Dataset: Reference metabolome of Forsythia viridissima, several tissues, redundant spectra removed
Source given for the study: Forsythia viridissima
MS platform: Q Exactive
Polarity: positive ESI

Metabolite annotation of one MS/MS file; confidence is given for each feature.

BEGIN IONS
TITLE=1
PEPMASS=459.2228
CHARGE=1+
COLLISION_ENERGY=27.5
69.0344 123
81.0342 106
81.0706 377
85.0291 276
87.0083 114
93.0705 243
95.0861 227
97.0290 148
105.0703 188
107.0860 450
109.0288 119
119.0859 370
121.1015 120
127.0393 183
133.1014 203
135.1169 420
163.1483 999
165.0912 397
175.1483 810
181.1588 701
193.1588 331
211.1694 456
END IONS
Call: Composition C22H35O10+; not identified further.
Peaks: 69.0344 = C4H5O+ | 81.0342 = C5H5O+ | 81.0706 = C6H9+ | 85.0291 = C4H5O2+ | 87.0083 = C3H3O3+ | 93.0705 = C7H9+ | 95.0861 = C7H11+ | 97.0290 = C5H5O2+ | 105.0703 = C8H9+ | 107.0860 = C8H11+ | 109.0288 = C6H5O2+ | 119.0859 = C9H11+ | 121.1015 = C9H13+ | 127.0393 = C6H7O3+ | 133.1014 = C10H13+ | 135.1169 = C10H15+ | 163.1483 = C12H19+ | 165.0912 = C10H13O2+ | 175.1483 = C13H19+ | 181.1588 = C12H21O+ | 193.1588 = C13H21O+ | 211.1694 = C13H23O2+

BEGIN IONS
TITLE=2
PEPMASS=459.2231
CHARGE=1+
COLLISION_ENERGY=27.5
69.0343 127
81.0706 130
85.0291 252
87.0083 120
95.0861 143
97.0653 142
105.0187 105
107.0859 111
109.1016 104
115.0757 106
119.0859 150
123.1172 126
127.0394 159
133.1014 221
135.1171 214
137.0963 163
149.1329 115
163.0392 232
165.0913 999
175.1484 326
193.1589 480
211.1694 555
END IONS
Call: Likely formula C22H34O10 ([M+H]+, ion C22H35O10+).
Peaks: 69.0343 = C4H5O+ | 81.0706 = C6H9+ | 85.0291 = C4H5O2+ | 87.0083 = C3H3O3+ | 95.0861 = C7H11+ | 97.0653 = C6H9O+ | 105.0187 = C3H5O4+ | 107.0859 = C8H11+ | 109.1016 = C8H13+ | 115.0757 = C6H11O2+ | 119.0859 = C9H11+ | 123.1172 = C9H15+ | 127.0394 = C6H7O3+ | 133.1014 = C10H13+ | 135.1171 = C10H15+ | 137.0963 = C9H13O+ | 149.1329 = C11H17+ | 163.0392 = C9H7O3+ | 165.0913 = C10H13O2+ | 175.1484 = C13H19+ | 193.1589 = C13H21O+ | 211.1694 = C13H23O2+
Chance of each structure for C22H34O10 [M+H]+: 0.18 CC1=CC(=O)CC(C)(C)C1CCC(C)OC1OC(COC(=O)CC(=O)O)C(O)C(O)C1O | 0.82 other

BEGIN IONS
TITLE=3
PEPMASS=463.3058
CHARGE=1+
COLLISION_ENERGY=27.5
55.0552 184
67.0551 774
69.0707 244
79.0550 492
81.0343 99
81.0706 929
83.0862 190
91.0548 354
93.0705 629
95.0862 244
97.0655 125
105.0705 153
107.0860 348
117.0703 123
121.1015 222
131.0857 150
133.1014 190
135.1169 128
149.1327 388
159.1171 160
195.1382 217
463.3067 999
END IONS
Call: Composition C27H43O6+; not identified further.
Peaks: 55.0552 = C4H7+ | 67.0551 = C5H7+ | 69.0707 = C5H9+ | 79.0550 = C6H7+ | 81.0343 = C5H5O+ | 81.0706 = C6H9+ | 83.0862 = C6H11+ | 91.0548 = C7H7+ | 93.0705 = C7H9+ | 95.0862 = C7H11+ | 97.0655 = C6H9O+ | 105.0705 = C8H9+ | 107.0860 = C8H11+ | 117.0703 = C9H9+ | 121.1015 = C9H13+ | 131.0857 = C10H11+ | 133.1014 = C10H13+ | 135.1169 = C10H15+ | 149.1327 = C11H17+ | 159.1171 = C12H15+ | 195.1382 = C12H19O2+ | 463.3067 = precursor

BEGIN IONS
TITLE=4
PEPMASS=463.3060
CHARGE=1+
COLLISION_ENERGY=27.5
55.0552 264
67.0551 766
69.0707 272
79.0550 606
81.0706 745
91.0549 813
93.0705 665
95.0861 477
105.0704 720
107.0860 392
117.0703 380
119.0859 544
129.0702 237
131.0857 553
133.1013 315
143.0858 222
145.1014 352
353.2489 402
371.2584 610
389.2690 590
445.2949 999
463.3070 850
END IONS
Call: Composition C27H43O6+; not identified further.
Peaks: 55.0552 = C4H7+ | 67.0551 = C5H7+ | 69.0707 = C5H9+ | 79.0550 = C6H7+ | 81.0706 = C6H9+ | 91.0549 = C7H7+ | 93.0705 = C7H9+ | 95.0861 = C7H11+ | 105.0704 = C8H9+ | 107.0860 = C8H11+ | 117.0703 = C9H9+ | 119.0859 = C9H11+ | 129.0702 = C10H9+ | 131.0857 = C10H11+ | 133.1013 = C10H13+ | 143.0858 = C11H11+ | 145.1014 = C11H13+ | 353.2489 = C24H33O2+ | 371.2584 = C24H35O3+ (loss of C3H8O3) | 389.2690 = C24H37O4+ (loss of C3H6O2) | 445.2949 = C27H41O5+ (loss of H2O) | 463.3070 = precursor

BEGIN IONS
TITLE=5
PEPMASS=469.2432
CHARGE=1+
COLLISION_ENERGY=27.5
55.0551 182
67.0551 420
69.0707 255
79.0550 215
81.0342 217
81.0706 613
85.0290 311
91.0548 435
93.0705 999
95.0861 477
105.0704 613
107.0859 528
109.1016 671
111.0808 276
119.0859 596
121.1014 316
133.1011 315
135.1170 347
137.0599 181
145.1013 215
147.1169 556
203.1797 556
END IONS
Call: Composition C24H37O9+; not identified further.
Peaks: 55.0551 = C4H7+ | 67.0551 = C5H7+ | 69.0707 = C5H9+ | 79.0550 = C6H7+ | 81.0342 = C5H5O+ | 81.0706 = C6H9+ | 85.0290 = C4H5O2+ | 91.0548 = C7H7+ | 93.0705 = C7H9+ | 95.0861 = C7H11+ | 105.0704 = C8H9+ | 107.0859 = C8H11+ | 109.1016 = C8H13+ | 111.0808 = C7H11O+ | 119.0859 = C9H11+ | 121.1014 = C9H13+ | 133.1011 = C10H13+ | 135.1170 = C10H15+ | 137.0599 = C8H9O2+ | 145.1013 = C11H13+ | 147.1169 = C11H15+ | 203.1797 = C15H23+

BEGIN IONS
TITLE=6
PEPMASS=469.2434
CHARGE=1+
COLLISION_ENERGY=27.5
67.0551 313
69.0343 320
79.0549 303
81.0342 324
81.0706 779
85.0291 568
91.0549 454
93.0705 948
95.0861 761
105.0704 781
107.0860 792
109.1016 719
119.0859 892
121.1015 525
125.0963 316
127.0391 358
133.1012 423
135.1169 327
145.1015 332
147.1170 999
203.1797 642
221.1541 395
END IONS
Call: Composition C24H37O9+; not identified further.
Peaks: 67.0551 = C5H7+ | 69.0343 = C4H5O+ | 79.0549 = C6H7+ | 81.0342 = C5H5O+ | 81.0706 = C6H9+ | 85.0291 = C4H5O2+ | 91.0549 = C7H7+ | 93.0705 = C7H9+ | 95.0861 = C7H11+ | 105.0704 = C8H9+ | 107.0860 = C8H11+ | 109.1016 = C8H13+ | 119.0859 = C9H11+ | 121.1015 = C9H13+ | 125.0963 = C8H13O+ | 127.0391 = C6H7O3+ | 133.1012 = C10H13+ | 135.1169 = C10H15+ | 145.1015 = C11H13+ | 147.1170 = C11H15+ | 203.1797 = C15H23+ | 221.1541 = C14H21O2+

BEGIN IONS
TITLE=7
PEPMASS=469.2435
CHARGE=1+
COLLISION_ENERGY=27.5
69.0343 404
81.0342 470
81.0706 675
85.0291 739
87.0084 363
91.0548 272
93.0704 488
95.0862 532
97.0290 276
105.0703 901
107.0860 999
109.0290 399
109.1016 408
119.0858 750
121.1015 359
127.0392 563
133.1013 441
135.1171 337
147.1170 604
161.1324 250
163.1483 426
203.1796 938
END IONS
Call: Composition C24H37O9+; not identified further.
Peaks: 69.0343 = C4H5O+ | 81.0342 = C5H5O+ | 81.0706 = C6H9+ | 85.0291 = C4H5O2+ | 87.0084 = C3H3O3+ | 91.0548 = C7H7+ | 93.0704 = C7H9+ | 95.0862 = C7H11+ | 97.0290 = C5H5O2+ | 105.0703 = C8H9+ | 107.0860 = C8H11+ | 109.0290 = C6H5O2+ | 109.1016 = C8H13+ | 119.0858 = C9H11+ | 121.1015 = C9H13+ | 127.0392 = C6H7O3+ | 133.1013 = C10H13+ | 135.1171 = C10H15+ | 147.1170 = C11H15+ | 161.1324 = C12H17+ | 163.1483 = C12H19+ | 203.1796 = C15H23+

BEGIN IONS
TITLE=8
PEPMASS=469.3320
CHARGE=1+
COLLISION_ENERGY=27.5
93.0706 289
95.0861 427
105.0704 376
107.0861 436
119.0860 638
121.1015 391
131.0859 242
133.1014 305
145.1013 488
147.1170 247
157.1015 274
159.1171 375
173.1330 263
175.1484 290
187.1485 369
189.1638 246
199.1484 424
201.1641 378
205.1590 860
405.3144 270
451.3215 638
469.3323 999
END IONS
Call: Likely formula C30H44O4 ([M+H]+, ion C30H45O4+). Class: Prenol lipids.
Peaks: 93.0706 = C7H9+ | 95.0861 = C7H11+ | 105.0704 = C8H9+ | 107.0861 = C8H11+ | 119.0860 = C9H11+ | 121.1015 = C9H13+ | 131.0859 = C10H11+ | 133.1014 = C10H13+ | 145.1013 = C11H13+ | 147.1170 = C11H15+ | 157.1015 = C12H13+ | 159.1171 = C12H15+ | 173.1330 = C13H17+ | 175.1484 = C13H19+ | 187.1485 = C14H19+ | 189.1638 = C14H21+ | 199.1484 = C15H19+ | 201.1641 = C15H21+ | 205.1590 = C14H21O+ | 451.3215 = C30H43O3+ (loss of H2O) | 469.3323 = precursor
Chance of each structure for C30H44O4 [M+H]+: 0.08 CC1(C(=O)O)CCC2(C)CCC3(C)C(=C2C1)CC(=O)C1C2(C)CCC(=O)C(C)(C)C2CCC13C | 0.03 CC1(C)CCC23CCC4(C)C(CCC5C6(C)CC(=O)C(=O)C(C)(C)C6CCC54C)C2C1OC3=O | 0.89 other

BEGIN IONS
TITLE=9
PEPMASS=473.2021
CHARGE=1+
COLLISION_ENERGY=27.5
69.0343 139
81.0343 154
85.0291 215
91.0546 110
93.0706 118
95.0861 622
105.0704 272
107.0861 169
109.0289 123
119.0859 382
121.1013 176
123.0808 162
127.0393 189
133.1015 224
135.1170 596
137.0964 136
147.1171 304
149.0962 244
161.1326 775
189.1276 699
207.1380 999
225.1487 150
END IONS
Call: Composition C22H33O11+; not identified further.
Peaks: 69.0343 = C4H5O+ | 81.0343 = C5H5O+ | 85.0291 = C4H5O2+ | 91.0546 = C7H7+ | 93.0706 = C7H9+ | 95.0861 = C7H11+ | 105.0704 = C8H9+ | 107.0861 = C8H11+ | 109.0289 = C6H5O2+ | 119.0859 = C9H11+ | 121.1013 = C9H13+ | 123.0808 = C8H11O+ | 127.0393 = C6H7O3+ | 133.1015 = C10H13+ | 135.1170 = C10H15+ | 137.0964 = C9H13O+ | 147.1171 = C11H15+ | 149.0962 = C10H13O+ | 161.1326 = C12H17+ | 189.1276 = C13H17O+ | 207.1380 = C13H19O2+ | 225.1487 = C13H21O3+

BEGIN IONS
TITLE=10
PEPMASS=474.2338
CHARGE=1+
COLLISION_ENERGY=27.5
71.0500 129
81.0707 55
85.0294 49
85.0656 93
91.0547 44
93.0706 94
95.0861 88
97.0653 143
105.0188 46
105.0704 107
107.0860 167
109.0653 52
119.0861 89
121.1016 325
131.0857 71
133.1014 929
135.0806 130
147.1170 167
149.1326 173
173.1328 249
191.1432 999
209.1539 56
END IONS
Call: Likely formula C22H32O10 ([M+NH4]+, ion C22H36NO10+).
Peaks: 71.0500 = C4H7O+ | 81.0707 = C6H9+ | 85.0294 = C4H5O2+ | 85.0656 = C5H9O+ | 91.0547 = C7H7+ | 93.0706 = C7H9+ | 95.0861 = C7H11+ | 97.0653 = C6H9O+ | 105.0188 = C3H5O4+ | 105.0704 = C8H9+ | 107.0860 = C8H11+ | 109.0653 = C7H9O+ | 119.0861 = C9H11+ | 121.1016 = C9H13+ | 131.0857 = C10H11+ | 133.1014 = C10H13+ | 135.0806 = C9H11O+ | 147.1170 = C11H15+ | 149.1326 = C11H17+ | 173.1328 = C13H17+ | 191.1432 = C13H19O+ | 209.1539 = C13H21O2+

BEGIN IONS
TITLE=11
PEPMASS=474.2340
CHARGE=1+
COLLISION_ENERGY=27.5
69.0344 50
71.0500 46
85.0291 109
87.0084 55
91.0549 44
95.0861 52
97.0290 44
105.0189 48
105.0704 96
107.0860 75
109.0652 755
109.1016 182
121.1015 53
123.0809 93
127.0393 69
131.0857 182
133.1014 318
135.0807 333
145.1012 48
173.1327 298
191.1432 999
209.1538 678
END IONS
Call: Likely formula C22H32O10 ([M+NH4]+, ion C22H36NO10+).
Peaks: 69.0344 = C4H5O+ | 71.0500 = C4H7O+ | 85.0291 = C4H5O2+ | 87.0084 = C3H3O3+ | 91.0549 = C7H7+ | 95.0861 = C7H11+ | 97.0290 = C5H5O2+ | 105.0189 = C3H5O4+ | 105.0704 = C8H9+ | 107.0860 = C8H11+ | 109.0652 = C7H9O+ | 109.1016 = C8H13+ | 121.1015 = C9H13+ | 123.0809 = C8H11O+ | 127.0393 = C6H7O3+ | 131.0857 = C10H11+ | 133.1014 = C10H13+ | 135.0807 = C9H11O+ | 145.1012 = C11H13+ | 173.1327 = C13H17+ | 191.1432 = C13H19O+ | 209.1538 = C13H21O2+

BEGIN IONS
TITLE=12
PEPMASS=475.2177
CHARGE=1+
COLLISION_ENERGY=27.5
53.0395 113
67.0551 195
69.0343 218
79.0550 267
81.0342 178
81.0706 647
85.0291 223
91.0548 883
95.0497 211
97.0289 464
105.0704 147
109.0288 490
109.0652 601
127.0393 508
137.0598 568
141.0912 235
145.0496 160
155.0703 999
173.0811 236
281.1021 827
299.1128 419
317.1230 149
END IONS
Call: Best ion formula, uncertain: C22H35O11+.
Peaks: 53.0395 = C4H5+ | 67.0551 = C5H7+ | 69.0343 = C4H5O+ | 79.0550 = C6H7+ | 81.0342 = C5H5O+ | 81.0706 = C6H9+ | 85.0291 = C4H5O2+ | 91.0548 = C7H7+ | 95.0497 = C6H7O+ | 97.0289 = C5H5O2+ | 105.0704 = C8H9+ | 109.0288 = C6H5O2+ | 109.0652 = C7H9O+ | 127.0393 = C6H7O3+ | 137.0598 = C8H9O2+ | 141.0912 = C8H13O2+ | 145.0496 = C6H9O4+ | 155.0703 = C8H11O3+ | 173.0811 = C8H13O4+ | 281.1021 = C14H17O6+ | 299.1128 = C14H19O7+ | 317.1230 = C14H21O8+

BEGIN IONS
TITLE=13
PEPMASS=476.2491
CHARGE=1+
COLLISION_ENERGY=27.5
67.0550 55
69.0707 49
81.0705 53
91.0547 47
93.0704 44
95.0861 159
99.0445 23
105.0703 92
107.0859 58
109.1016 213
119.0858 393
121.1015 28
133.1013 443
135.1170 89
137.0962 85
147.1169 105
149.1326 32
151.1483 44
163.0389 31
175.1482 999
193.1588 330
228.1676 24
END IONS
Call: Likely formula C22H34O10 ([M+NH4]+, ion C22H38NO10+).
Peaks: 67.0550 = C5H7+ | 69.0707 = C5H9+ | 81.0705 = C6H9+ | 91.0547 = C7H7+ | 93.0704 = C7H9+ | 95.0861 = C7H11+ | 105.0703 = C8H9+ | 107.0859 = C8H11+ | 109.1016 = C8H13+ | 119.0858 = C9H11+ | 133.1013 = C10H13+ | 135.1170 = C10H15+ | 137.0962 = C9H13O+ | 147.1169 = C11H15+ | 151.1483 = C11H19+ | 175.1482 = C13H19+ | 193.1588 = C13H21O+
Chance of each structure for C22H34O10 [M+NH4]+: 0.26 CC1=CC(=O)CC(C)(C)C1CCC(C)OC1OC(COC(=O)CC(=O)O)C(O)C(O)C1O | 0.74 other

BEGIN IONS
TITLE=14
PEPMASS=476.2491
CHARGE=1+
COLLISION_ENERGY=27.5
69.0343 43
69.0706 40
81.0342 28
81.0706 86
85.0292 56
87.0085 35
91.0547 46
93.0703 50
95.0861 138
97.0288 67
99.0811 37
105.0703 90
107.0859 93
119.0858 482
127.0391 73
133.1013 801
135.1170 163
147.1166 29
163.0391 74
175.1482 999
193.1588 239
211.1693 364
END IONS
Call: Likely formula C22H34O10 ([M+NH4]+, ion C22H38NO10+). Class: Prenol lipids.
Peaks: 69.0343 = C4H5O+ | 69.0706 = C5H9+ | 81.0706 = C6H9+ | 85.0292 = C4H5O2+ | 91.0547 = C7H7+ | 93.0703 = C7H9+ | 95.0861 = C7H11+ | 97.0288 = C5H5O2+ | 105.0703 = C8H9+ | 107.0859 = C8H11+ | 119.0858 = C9H11+ | 127.0391 = C6H7O3+ | 133.1013 = C10H13+ | 135.1170 = C10H15+ | 163.0391 = C9H7O3+ | 175.1482 = C13H19+ | 193.1588 = C13H21O+ | 211.1693 = C13H23O2+

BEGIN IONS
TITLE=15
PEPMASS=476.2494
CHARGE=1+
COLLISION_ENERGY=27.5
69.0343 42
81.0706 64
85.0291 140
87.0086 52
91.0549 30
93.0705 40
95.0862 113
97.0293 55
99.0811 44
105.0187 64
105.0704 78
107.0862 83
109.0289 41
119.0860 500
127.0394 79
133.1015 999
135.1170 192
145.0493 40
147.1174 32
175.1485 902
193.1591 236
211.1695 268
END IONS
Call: Likely formula C22H34O10 ([M+NH4]+, ion C22H38NO10+). Class: Prenol lipids.
Peaks: 69.0343 = C4H5O+ | 81.0706 = C6H9+ | 85.0291 = C4H5O2+ | 87.0086 = C3H3O3+ | 93.0705 = C7H9+ | 95.0862 = C7H11+ | 97.0293 = C5H5O2+ | 99.0811 = C6H11O+ | 105.0187 = C3H5O4+ | 105.0704 = C8H9+ | 107.0862 = C8H11+ | 109.0289 = C6H5O2+ | 119.0860 = C9H11+ | 127.0394 = C6H7O3+ | 133.1015 = C10H13+ | 135.1170 = C10H15+ | 145.0493 = C6H9O4+ | 175.1485 = C13H19+ | 193.1591 = C13H21O+ | 211.1695 = C13H23O2+

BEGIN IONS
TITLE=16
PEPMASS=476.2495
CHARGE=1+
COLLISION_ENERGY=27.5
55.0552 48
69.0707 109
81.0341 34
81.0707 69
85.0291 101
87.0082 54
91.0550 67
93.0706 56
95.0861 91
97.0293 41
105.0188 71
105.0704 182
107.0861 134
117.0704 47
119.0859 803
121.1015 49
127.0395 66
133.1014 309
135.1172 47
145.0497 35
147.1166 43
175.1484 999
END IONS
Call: Likely formula C22H34O10 ([M+NH4]+, ion C22H38NO10+). Class: Prenol lipids.
Peaks: 55.0552 = C4H7+ | 69.0707 = C5H9+ | 81.0707 = C6H9+ | 85.0291 = C4H5O2+ | 87.0082 = C3H3O3+ | 91.0550 = C7H7+ | 93.0706 = C7H9+ | 95.0861 = C7H11+ | 97.0293 = C5H5O2+ | 105.0188 = C3H5O4+ | 105.0704 = C8H9+ | 107.0861 = C8H11+ | 117.0704 = C9H9+ | 119.0859 = C9H11+ | 121.1015 = C9H13+ | 127.0395 = C6H7O3+ | 133.1014 = C10H13+ | 135.1172 = C10H15+ | 147.1166 = C11H15+ | 175.1484 = C13H19+

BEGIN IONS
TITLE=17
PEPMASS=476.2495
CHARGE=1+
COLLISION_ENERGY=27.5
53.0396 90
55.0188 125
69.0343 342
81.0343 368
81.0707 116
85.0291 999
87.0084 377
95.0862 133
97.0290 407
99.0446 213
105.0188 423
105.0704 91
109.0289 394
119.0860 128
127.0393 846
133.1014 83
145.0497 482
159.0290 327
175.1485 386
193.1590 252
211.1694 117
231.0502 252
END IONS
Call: Likely formula C22H34O10 ([M+NH4]+, ion C22H38NO10+).
Peaks: 53.0396 = C4H5+ | 55.0188 = C3H3O+ | 69.0343 = C4H5O+ | 81.0343 = C5H5O+ | 81.0707 = C6H9+ | 85.0291 = C4H5O2+ | 87.0084 = C3H3O3+ | 95.0862 = C7H11+ | 97.0290 = C5H5O2+ | 99.0446 = C5H7O2+ | 105.0188 = C3H5O4+ | 105.0704 = C8H9+ | 109.0289 = C6H5O2+ | 119.0860 = C9H11+ | 127.0393 = C6H7O3+ | 133.1014 = C10H13+ | 145.0497 = C6H9O4+ | 159.0290 = C6H7O5+ | 175.1485 = C13H19+ | 193.1590 = C13H21O+ | 211.1694 = C13H23O2+ | 231.0502 = C9H11O7+
Chance of each structure for C22H34O10 [M+NH4]+: 0.19 CC1=CC(=O)CC(C)(C)C1CCC(C)OC1OC(COC(=O)CC(=O)O)C(O)C(O)C1O | 0.81 other

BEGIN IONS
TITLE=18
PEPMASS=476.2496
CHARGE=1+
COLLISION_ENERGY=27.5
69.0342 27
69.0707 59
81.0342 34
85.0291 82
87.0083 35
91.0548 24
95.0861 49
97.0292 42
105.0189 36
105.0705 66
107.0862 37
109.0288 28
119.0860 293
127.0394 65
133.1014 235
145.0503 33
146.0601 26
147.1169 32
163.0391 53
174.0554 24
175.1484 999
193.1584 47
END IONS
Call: Likely formula C22H34O10 ([M+NH4]+, ion C22H38NO10+). Class: Prenol lipids.
Peaks: 69.0707 = C5H9+ | 85.0291 = C4H5O2+ | 95.0861 = C7H11+ | 97.0292 = C5H5O2+ | 105.0705 = C8H9+ | 119.0860 = C9H11+ | 127.0394 = C6H7O3+ | 133.1014 = C10H13+ | 163.0391 = C9H7O3+ | 175.1484 = C13H19+ | 193.1584 = C13H21O+

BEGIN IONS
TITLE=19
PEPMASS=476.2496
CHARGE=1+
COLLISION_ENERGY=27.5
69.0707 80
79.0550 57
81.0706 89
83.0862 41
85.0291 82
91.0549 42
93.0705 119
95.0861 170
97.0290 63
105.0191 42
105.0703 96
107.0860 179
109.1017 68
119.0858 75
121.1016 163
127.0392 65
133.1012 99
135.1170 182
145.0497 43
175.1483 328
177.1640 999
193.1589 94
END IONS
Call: Likely formula C22H34O10 ([M+NH4]+, ion C22H38NO10+).
Peaks: 69.0707 = C5H9+ | 79.0550 = C6H7+ | 81.0706 = C6H9+ | 83.0862 = C6H11+ | 85.0291 = C4H5O2+ | 91.0549 = C7H7+ | 93.0705 = C7H9+ | 95.0861 = C7H11+ | 97.0290 = C5H5O2+ | 105.0191 = C3H5O4+ | 105.0703 = C8H9+ | 107.0860 = C8H11+ | 109.1017 = C8H13+ | 119.0858 = C9H11+ | 121.1016 = C9H13+ | 127.0392 = C6H7O3+ | 133.1012 = C10H13+ | 135.1170 = C10H15+ | 145.0497 = C6H9O4+ | 175.1483 = C13H19+ | 177.1640 = C13H21+ | 193.1589 = C13H21O+

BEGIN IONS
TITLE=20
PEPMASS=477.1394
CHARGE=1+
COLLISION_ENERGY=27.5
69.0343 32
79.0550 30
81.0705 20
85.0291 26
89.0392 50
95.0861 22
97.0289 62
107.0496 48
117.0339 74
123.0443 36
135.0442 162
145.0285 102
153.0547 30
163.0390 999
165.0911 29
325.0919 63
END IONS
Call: Composition C23H25O11+; not identified further. Class: Cinnamic acids and derivatives.
Peaks: 89.0392 = C7H5+ | 97.0289 = C5H5O2+ | 107.0496 = C7H7O+ | 117.0339 = C8H5O+ | 135.0442 = C8H7O2+ | 145.0285 = C9H5O2+ | 163.0390 = C9H7O3+ | 325.0919 = C15H17O8+

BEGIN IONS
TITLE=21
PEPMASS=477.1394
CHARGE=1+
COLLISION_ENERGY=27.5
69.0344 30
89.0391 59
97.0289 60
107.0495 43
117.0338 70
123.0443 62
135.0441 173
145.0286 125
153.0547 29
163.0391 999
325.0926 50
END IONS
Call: Composition C23H25O11+; not identified further. Class: Cinnamic acids and derivatives.
Peaks: 89.0391 = C7H5+ | 97.0289 = C5H5O2+ | 107.0495 = C7H7O+ | 117.0338 = C8H5O+ | 123.0443 = C7H7O2+ | 135.0441 = C8H7O2+ | 145.0286 = C9H5O2+ | 163.0391 = C9H7O3+ | 325.0926 = C15H17O8+

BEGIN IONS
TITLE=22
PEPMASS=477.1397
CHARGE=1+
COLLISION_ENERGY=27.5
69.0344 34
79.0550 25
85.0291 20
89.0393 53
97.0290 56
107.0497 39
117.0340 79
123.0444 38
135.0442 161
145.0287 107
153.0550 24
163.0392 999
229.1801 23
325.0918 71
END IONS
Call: Composition C23H25O11+; not identified further.
Peaks: 89.0393 = C7H5+ | 97.0290 = C5H5O2+ | 117.0340 = C8H5O+ | 135.0442 = C8H7O2+ | 145.0287 = C9H5O2+ | 163.0392 = C9H7O3+ | 325.0918 = C15H17O8+

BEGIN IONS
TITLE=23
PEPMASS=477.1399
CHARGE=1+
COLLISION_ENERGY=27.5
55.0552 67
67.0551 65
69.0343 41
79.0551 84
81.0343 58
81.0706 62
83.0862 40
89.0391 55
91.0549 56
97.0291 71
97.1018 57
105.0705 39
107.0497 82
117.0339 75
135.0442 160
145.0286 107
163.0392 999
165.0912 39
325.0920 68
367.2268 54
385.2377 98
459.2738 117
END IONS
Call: Composition C23H25O11+; not identified further. Class: Cinnamic acids and derivatives.
Peaks: 55.0552 = C4H7+ | 67.0551 = C5H7+ | 69.0343 = C4H5O+ | 79.0551 = C6H7+ | 81.0343 = C5H5O+ | 81.0706 = C6H9+ | 83.0862 = C6H11+ | 89.0391 = C7H5+ | 91.0549 = C7H7+ | 97.0291 = C5H5O2+ | 97.1018 = C7H13+ | 107.0497 = C7H7O+ | 117.0339 = C8H5O+ | 135.0442 = C8H7O2+ | 145.0286 = C9H5O2+ | 163.0392 = C9H7O3+ | 325.0920 = C15H17O8+

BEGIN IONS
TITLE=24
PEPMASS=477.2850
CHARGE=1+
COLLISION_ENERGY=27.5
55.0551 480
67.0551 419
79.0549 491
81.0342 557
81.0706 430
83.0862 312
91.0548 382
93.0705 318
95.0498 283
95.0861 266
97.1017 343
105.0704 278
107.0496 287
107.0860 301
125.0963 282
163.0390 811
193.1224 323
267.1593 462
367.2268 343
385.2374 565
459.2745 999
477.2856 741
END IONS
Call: Composition C27H41O7+; not identified further.
Peaks: 55.0551 = C4H7+ | 67.0551 = C5H7+ | 79.0549 = C6H7+ | 81.0342 = C5H5O+ | 81.0706 = C6H9+ | 83.0862 = C6H11+ | 91.0548 = C7H7+ | 93.0705 = C7H9+ | 95.0498 = C6H7O+ | 95.0861 = C7H11+ | 97.1017 = C7H13+ | 105.0704 = C8H9+ | 107.0496 = C7H7O+ | 107.0860 = C8H11+ | 125.0963 = C8H13O+ | 163.0390 = C9H7O3+ | 193.1224 = C12H17O2+ | 267.1593 = C15H23O4+ | 367.2268 = C24H31O3+ | 385.2374 = C24H33O4+ (loss of C3H8O3) | 459.2745 = C27H39O6+ (loss of H2O) | 477.2856 = precursor

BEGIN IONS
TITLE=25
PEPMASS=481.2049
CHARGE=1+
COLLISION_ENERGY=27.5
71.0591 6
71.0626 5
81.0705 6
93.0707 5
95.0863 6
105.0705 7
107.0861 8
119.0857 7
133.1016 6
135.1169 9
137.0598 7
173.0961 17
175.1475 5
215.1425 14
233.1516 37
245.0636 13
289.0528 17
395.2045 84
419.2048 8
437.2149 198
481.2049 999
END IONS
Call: Likely formula C22H34O10 ([M+Na]+, ion C22H34NaO10+).
Peaks: 107.0861 = C8H11+ | 135.1169 = C10H15+ | 173.0961 = C12H13O+ | 233.1516 = C13H22NaO2+ | 245.0636 = C8H14NaO7+ | 289.0528 = C9H14NaO9+ | 395.2045 = C19H32NaO7+ (loss of C3H2O3) | 419.2048 = C21H32NaO7+ (loss of CH2O3) | 437.2149 = C21H34NaO8+ (loss of CO2) | 481.2049 = precursor
Chance of each structure for C22H34O10 [M+Na]+: 0.29 CC1=CC(=O)CC(C)(C)C1CCC(C)OC1OC(COC(=O)CC(=O)O)C(O)C(O)C1O | 0.71 other
